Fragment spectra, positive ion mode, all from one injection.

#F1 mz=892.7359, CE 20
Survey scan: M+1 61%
109.102 5 C8H13+
121.104 10
135.118 5
261.222 19 C18H29O+
263.235 6
317.251 5
595.470 51 C39H63O4+
596.474 22
597.487 100 C39H65O4+
598.489 48
599.498 13
875.712 19 C57H95O6+ (NH3 lost)
876.716 14 C57H96O6+•
892.738 41 C57H98NO6+ (precursor)
Interpretation: triacylglycerol; TG 54:8; C57H94O6; [M+NH4]+. Retention time: 7.5 min.

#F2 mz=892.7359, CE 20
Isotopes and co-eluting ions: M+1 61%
121.103 7
135.120 6
173.133 5 C13H17+
243.212 5 C18H27+
261.222 16 C18H29O+
335.255 5
595.469 44
596.473 24
597.486 100 C39H65O4+
598.492 43
599.490 12
875.707 21
876.707 12 C56H94NO6+ (CH4 lost)
892.735 40 C57H98NO6+ (precursor)
Interpretation: triacylglycerol; TG 54:8; C57H94O6; [M+NH4]+. Retention time: 7.5 min.

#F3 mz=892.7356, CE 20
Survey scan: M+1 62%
109.101 5 C8H13+
121.102 7
135.117 5 C10H15+
149.134 5
261.217 17
317.241 6
595.472 44 C39H63O4+
596.473 19
597.484 100 C39H65O4+
598.492 39 C39H66O4+•
599.494 9
875.707 15
876.716 7
892.734 28 C57H98NO6+ (precursor)
Interpretation: triacylglycerol; TG 54:8; C57H94O6; [M+NH4]+. Retention time: 7.5 min.

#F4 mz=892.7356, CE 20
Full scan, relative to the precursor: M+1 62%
121.102 5
133.103 5
135.118 4 C10H15+
159.118 5 C12H15+
261.221 14 C18H29O+
317.242 5
595.471 48 C39H63O4+
596.470 20 C38H62NO4+
597.486 100 C39H65O4+
598.490 43
599.504 6 C39H67O4+
875.712 21 C57H95O6+ (NH3 lost)
876.709 12 C56H94NO6+ (CH4 lost)
892.738 27 C57H98NO6+ (precursor)
Interpretation: Composition C57H98NO6+; not identified further. Class: Glycerolipids. Estimated probability 0.99. Retention time: 7.5 min.

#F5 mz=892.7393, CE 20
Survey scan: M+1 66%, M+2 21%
109.104 6
555.213 7
595.423 6
595.471 48 C39H63O4+
596.479 18 C39H64O4+•
597.487 100 C39H65O4+
598.464 9
598.491 38
599.484 7
875.548 6
875.705 14
876.714 11
877.704 5
892.737 33 C57H98NO6+ (precursor)
Interpretation: [M+NH4]+ of TG 54:8, C57H94O6 (rule-based lipid annotation). Retention time: 7.5 min.

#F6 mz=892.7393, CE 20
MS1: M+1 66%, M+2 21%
135.117 8 C10H15+
147.119 8
163.153 9
261.221 14 C18H29O+
595.471 37 C39H63O4+
595.496 12
596.461 9
596.487 11 C35H66NO6+
597.490 100 C39H65O4+
598.485 42 C38H64NO4+
599.494 12
875.708 15 C57H95O6+ (NH3 lost)
876.729 12
892.734 37 C57H98NO6+ (precursor)
Interpretation: Composition C57H98NO6+; not identified further. Class: Glycerolipids. Estimated probability 0.96. Retention time: 7.5 min.

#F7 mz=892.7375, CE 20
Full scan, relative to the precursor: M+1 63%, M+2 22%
109.103 7
135.118 7 C10H15+
173.132 12 C13H17+
261.231 16
595.472 46 C39H63O4+
596.465 10 C38H62NO4+
597.485 100 C39H65O4+
598.484 33 C38H64NO4+
599.487 11
599.515 8
614.228 7
875.711 14 C57H95O6+ (NH3 lost)
876.697 15
877.727 9
Interpretation: Composition C57H98NO6+; not identified further. Class: Glycerolipids. Estimated probability 0.96. Retention time: 7.6 min.

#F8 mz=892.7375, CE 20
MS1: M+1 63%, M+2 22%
135.118 11 C10H15+
147.117 21 C11H15+
161.134 15
261.223 18
335.258 16 C21H35O3+
583.464 19
595.469 60 C39H63O4+
596.465 18 C38H62NO4+
597.453 21 C38H61O5+
597.487 100 C39H65O4+
598.490 82
599.510 15
615.240 12
875.713 18 C57H95O6+ (NH3 lost)
Interpretation: Level 3: TG 54:8 | C57H94O6 | [M+NH4]+. Retention time: 7.6 min.

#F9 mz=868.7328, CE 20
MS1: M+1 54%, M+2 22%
121.103 14
135.119 16
261.219 20
571.472 100 C37H63O4+
572.473 25
573.450 20 C36H61O5+
573.485 74 C37H65O4+
574.496 24 C37H66O4+•
597.466 49
597.490 56 C39H65O4+
598.488 38
599.518 19
685.607 14
851.717 38 C55H95O6+ (NH3 lost)
Interpretation: [M+NH4]+ of TG 52:6, C55H94O6 (rule-based lipid annotation). Retention time: 7.6 min.

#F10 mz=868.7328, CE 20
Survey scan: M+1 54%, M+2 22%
109.102 17 C8H13+
237.218 10
243.216 16
261.221 18 C18H29O+
571.470 53 C37H63O4+
572.471 30
573.488 81 C37H65O4+
574.492 28
597.490 100 C39H65O4+
598.487 30
851.706 24
852.726 16
868.721 22
868.746 9 C55H98NO6+ (precursor)
Interpretation: Lipid: TG 52:6 (C55H94O6, [M+NH4]+). Retention time: 7.6 min.

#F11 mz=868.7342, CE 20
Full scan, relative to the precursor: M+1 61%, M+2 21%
121.102 7
261.222 20 C18H29O+
571.454 7
571.478 10
573.486 100 C37H65O4+
574.488 49
575.492 14
595.472 48 C39H63O4+
596.477 19
597.477 18 C38H63NO4+•
598.488 8
851.717 13 C55H95O6+ (NH3 lost)
852.711 8 C54H94NO6+ (CH4 lost)
868.734 35 C55H98NO6+ (precursor)
Interpretation: triacylglycerol; TG 52:6; C55H94O6; [M+NH4]+. Retention time: 7.7 min.

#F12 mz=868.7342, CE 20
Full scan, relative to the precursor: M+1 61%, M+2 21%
109.102 6 C8H13+
121.099 7
135.119 6
261.222 14 C18H29O+
571.471 7 C37H63O4+
573.486 100 C37H65O4+
574.489 42
575.494 9
595.472 50 C39H63O4+
596.472 22
597.483 13
851.710 12 C55H95O6+ (NH3 lost)
852.713 10 C54H94NO6+ (CH4 lost)
868.738 33 C55H98NO6+ (precursor)
Interpretation: triacylglycerol; TG 52:6; C55H94O6; [M+NH4]+. Retention time: 7.7 min.

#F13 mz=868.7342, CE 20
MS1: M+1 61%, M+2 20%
109.103 6
121.102 7
135.118 5
261.223 17
317.248 6 C21H33O2+
573.486 100 C37H65O4+
574.489 43
575.496 12
595.469 59 C39H63O4+
596.473 27
597.489 7 C39H65O4+
851.713 12 C55H95O6+ (NH3 lost)
852.713 10
868.731 26 C55H98NO6+ (precursor)
Interpretation: triacylglycerol; TG 52:6; C55H94O6; [M+NH4]+. Only the total of carbons and double bonds is known. Retention time: 7.7 min.

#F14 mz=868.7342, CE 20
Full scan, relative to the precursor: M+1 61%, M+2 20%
121.103 7
135.118 6
261.221 19 C18H29O+
313.274 6 C19H37O3+
317.251 5
573.487 100 C37H65O4+
574.491 39
575.499 10
595.470 51 C39H63O4+
596.472 27
597.475 6
851.710 12 C55H95O6+ (NH3 lost)
852.712 11 C54H94NO6+ (CH4 lost)
868.739 28 C55H98NO6+ (precursor)
Interpretation: Level 3: TG 52:6 | C55H94O6 | [M+NH4]+. Only the total of carbons and double bonds is known. Retention time: 7.7 min.

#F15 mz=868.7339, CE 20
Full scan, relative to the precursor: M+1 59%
121.101 8
135.118 6 C10H15+
243.211 4 C18H27+
261.221 18 C18H29O+
317.247 5 C21H33O2+
573.487 100 C37H65O4+
574.490 46
575.495 12
595.470 54 C39H63O4+
596.474 24
597.478 6
851.710 14 C55H95O6+ (NH3 lost)
852.712 9 C54H94NO6+ (CH4 lost)
868.734 30 C55H98NO6+ (precursor)
Interpretation: triacylglycerol; TG 52:6; C55H94O6; [M+NH4]+. Only the total of carbons and double bonds is known. Retention time: 7.7 min.

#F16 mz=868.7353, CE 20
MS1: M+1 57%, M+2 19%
109.102 5 C8H13+
135.118 6
149.132 5 C11H17+
261.223 19 C18H29O+
317.250 6
573.487 100 C37H65O4+
574.488 44
575.498 13
595.470 53 C39H63O4+
596.475 23
597.482 5
851.707 13
852.709 8 C54H94NO6+ (CH4 lost)
868.731 35 C55H98NO6+ (precursor)
Interpretation: Lipid: TG 52:6 (C55H94O6, [M+NH4]+). Retention time: 7.7 min.

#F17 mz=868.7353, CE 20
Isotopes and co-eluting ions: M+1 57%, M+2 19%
109.102 5 C8H13+
121.102 6
135.118 5
261.221 16 C18H29O+
317.248 7 C21H33O2+
573.486 100 C37H65O4+
574.491 38
575.491 11
595.471 50 C39H63O4+
596.475 22
597.486 5 C39H65O4+
851.714 14 C55H95O6+ (NH3 lost)
852.714 8
868.734 27 C55H98NO6+ (precursor)
Interpretation: triacylglycerol; TG 52:6; C55H94O6; [M+NH4]+. Retention time: 7.7 min.

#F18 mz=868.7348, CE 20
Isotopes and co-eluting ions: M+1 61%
121.105 11
133.104 6
135.118 10
173.137 7
261.223 23
317.252 6
573.450 15 C36H61O5+
573.487 100 C37H65O4+
574.490 36
595.472 63 C39H63O4+
596.478 24
851.734 6
852.703 8 C54H94NO6+ (CH4 lost)
868.738 25 C55H98NO6+ (precursor)
Interpretation: [M+NH4]+ of TG 52:6, C55H94O6 (rule-based lipid annotation). Retention time: 7.8 min.

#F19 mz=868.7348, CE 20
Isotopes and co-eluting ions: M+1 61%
121.102 12
243.195 7 C14H27O3+
259.202 6
261.227 21
317.246 11 C21H33O2+
573.487 100 C37H65O4+
574.489 23
593.270 10
595.478 44 C35H65NO6+•
596.459 32
833.725 15 C55H95NO4+•
851.712 15 C55H95O6+ (NH3 lost)
852.710 10 C54H94NO6+ (CH4 lost)
868.747 23 C55H98NO6+ (precursor)
Interpretation: Composition C55H98NO6+; not identified further. Class: Glycerolipids. Estimated probability 1.00. Retention time: 7.8 min.

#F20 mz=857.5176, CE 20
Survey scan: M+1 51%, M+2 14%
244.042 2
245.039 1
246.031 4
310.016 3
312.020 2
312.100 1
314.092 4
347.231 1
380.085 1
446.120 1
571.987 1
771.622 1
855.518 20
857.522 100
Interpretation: Not annotated. Retention time: 7.9 min.

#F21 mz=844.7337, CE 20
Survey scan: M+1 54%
135.121 9
239.244 10
261.223 28 C18H29O+
317.237 16 C20H31NO2+•
545.459 10 C35H61O4+
549.485 100 C35H65O4+
550.481 21 C34H64NO4+
550.511 15 C39H66O+•
571.474 95 C37H63O4+
572.468 48 C36H62NO4+
573.481 88
574.491 48
599.491 12 C38H65NO4+•
828.708 14 C52H94NO6+ (CH4 lost)
Interpretation: Composition C53H98NO6+; not identified further. Class: Glycerolipids. Estimated probability 0.99. Retention time: 7.9 min.

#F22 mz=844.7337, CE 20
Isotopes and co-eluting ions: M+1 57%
123.118 18 C9H15+
137.129 10
243.210 11 C18H27+
261.218 26
549.487 100 C35H65O4+
550.503 73
551.497 11
571.475 70 C37H63O4+
572.477 35
572.498 13
573.483 68
574.491 16
574.523 13 C37H68NO3+
844.743 37 C53H98NO6+ (precursor)
Interpretation: [M+NH4]+ of TG 50:4, C53H94O6 (rule-based lipid annotation). Retention time: 7.9 min.

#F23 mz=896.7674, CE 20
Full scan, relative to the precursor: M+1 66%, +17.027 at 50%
121.101 9
263.238 10 C18H31O+
597.482 39
598.463 7
598.490 13
599.505 100 C39H67O4+
600.508 33
601.482 10 C38H65O5+
601.518 47 C39H69O4+
602.512 12 C38H68NO4+
603.518 6
879.747 15 C57H99O6+ (NH3 lost)
880.751 11 C57H100O6+•
896.761 26 C57H102NO6+ (precursor)
Interpretation: Lipid: TG 54:6 (C57H98O6, [M+NH4]+). Retention time: 8.0 min.

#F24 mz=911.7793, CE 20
109.103 27
189.158 10
234.182 100
395.365 39 C24H47N2O2+
547.469 13
551.504 13 C35H67O4+
573.463 10 C35H61N2O4+
600.758 26
641.247 13
727.691 10 C44H91N2O5+
733.930 10
771.722 27
Interpretation: Composition C57H103N2O6+; not identified further. This ion alone may not settle the call. Estimated probability 0.91. Retention time: 8.0 min.

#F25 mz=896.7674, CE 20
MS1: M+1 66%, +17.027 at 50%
121.102 10
135.118 7 C10H15+
261.221 11 C18H29O+
263.233 9
597.485 71 C39H65O4+
598.495 26 C39H66O4+•
599.503 100 C39H67O4+
600.499 25 C38H66NO4+
600.525 14
601.519 75 C39H69O4+
602.522 23
879.736 22
880.758 14
896.771 44 C57H102NO6+ (precursor)
Interpretation: Composition C57H102NO6+; not identified further. Estimated probability 1.00. Retention time: 8.0 min.

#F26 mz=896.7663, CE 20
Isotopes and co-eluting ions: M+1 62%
107.088 6
261.223 10
597.487 76 C39H65O4+
598.491 30
599.502 100 C39H67O4+
600.505 42
601.517 75 C39H69O4+
602.521 33
603.514 7
879.695 10
879.743 26 C57H99O6+ (NH3 lost)
880.735 14 C56H98NO6+ (CH4 lost)
881.755 6
896.770 55 C57H102NO6+ (precursor)
Interpretation: [M+NH4]+ of TG 54:6, C57H98O6 (rule-based lipid annotation). Retention time: 8.0 min.

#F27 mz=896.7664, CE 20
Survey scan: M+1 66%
121.101 9
135.116 7 C10H15+
261.221 14 C18H29O+
263.236 8 C18H31O+
597.486 96 C39H65O4+
598.487 47
599.500 100
600.507 46
601.518 89 C39H69O4+
602.519 38
603.529 8
879.743 24 C57H99O6+ (NH3 lost)
880.758 10
896.767 48 C57H102NO6+ (precursor)
Interpretation: [M+NH4]+ of TG 54:6, C57H98O6 (rule-based lipid annotation). Retention time: 8.0 min.

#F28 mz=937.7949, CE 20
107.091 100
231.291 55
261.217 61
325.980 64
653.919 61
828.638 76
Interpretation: Unassigned. Retention time: 8.0 min.

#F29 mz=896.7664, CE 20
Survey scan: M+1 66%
109.101 7 C8H13+
121.103 8
261.224 12
263.239 7
597.486 88 C39H65O4+
598.487 46
599.502 97 C39H67O4+
600.508 36 C39H68O4+•
601.516 100 C39H69O4+
602.520 39
603.528 7
879.740 28 C57H99O6+ (NH3 lost)
880.745 18
896.767 61 C57H102NO6+ (precursor)
Interpretation: triacylglycerol; TG 54:6; C57H98O6; [M+NH4]+. Retention time: 8.0 min.

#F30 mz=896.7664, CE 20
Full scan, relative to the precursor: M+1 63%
109.104 6
135.118 9 C10H15+
261.220 14
265.254 6 C18H33O+
597.487 88 C39H65O4+
598.489 33
599.500 79
600.508 37
601.517 100 C39H69O4+
602.523 26
603.531 7
879.739 25 C57H99O6+ (NH3 lost)
880.745 17
896.765 44 C57H102NO6+ (precursor)
Interpretation: Lipid: TG 54:6 (C57H98O6, [M+NH4]+). Retention time: 8.0 min.

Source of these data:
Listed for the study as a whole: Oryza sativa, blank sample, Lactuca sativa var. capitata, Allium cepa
MS platform: Waters Xevo G2 Q-Tof
Run details: growth med: soil (promix and vermiculite); cultivar: Shimasanngo; tissue: leaf, stem; organism: Momordica charantia var. pavel
Project: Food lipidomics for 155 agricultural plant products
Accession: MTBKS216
